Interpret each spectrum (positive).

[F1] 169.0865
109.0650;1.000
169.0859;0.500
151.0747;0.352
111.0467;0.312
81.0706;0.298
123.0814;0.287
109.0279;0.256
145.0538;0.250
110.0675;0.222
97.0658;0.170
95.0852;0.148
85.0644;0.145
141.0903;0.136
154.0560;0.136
Ion formula C9H13O3+; adduct and structure open. RT 2.0 min.
Peaks: 169.0859 precursor; 151.0747 C9H11O2+ (loss of H2O); 141.0903 C8H13O2+ (loss of CO); 123.0814 C8H11O+ (loss of CH2O2); 109.0650 C7H9O+ (loss of C2H4O2); 109.0279 C6H5O2+ (loss of C3H8O); 97.0658 C6H9O+ (loss of C3H4O2); 95.0852 C7H11+ (loss of C2H2O3); 85.0644 C5H9O+ (loss of C4H4O2); 81.0706 C6H9+ (loss of C3H4O3)
Possible structures for C9H12O3 [M+H]+ (probability): Salinilactone E, CC(C)C(=O)C12CC1COC2=O, p=0.13; none of these, p=0.87

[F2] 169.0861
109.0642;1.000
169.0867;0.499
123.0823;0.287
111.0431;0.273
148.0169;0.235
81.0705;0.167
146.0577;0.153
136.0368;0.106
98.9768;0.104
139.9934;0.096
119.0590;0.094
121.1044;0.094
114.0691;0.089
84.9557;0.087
Ion formula C9H13O3+; adduct and structure open. RT 2.6 min.
Peaks: 169.0867 precursor; 109.0642 C7H9O+ (loss of C2H4O2); 81.0705 C6H9+ (loss of C3H4O3)

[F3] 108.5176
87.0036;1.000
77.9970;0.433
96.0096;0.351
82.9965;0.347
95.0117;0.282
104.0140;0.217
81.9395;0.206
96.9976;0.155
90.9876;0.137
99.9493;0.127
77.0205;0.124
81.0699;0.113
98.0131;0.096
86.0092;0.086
No annotation. RT 6.2 min.

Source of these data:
Instrument: maXis
Sample: method: maXis; run type: blank
Project: UCSF E lenta cultures of 30 isolates
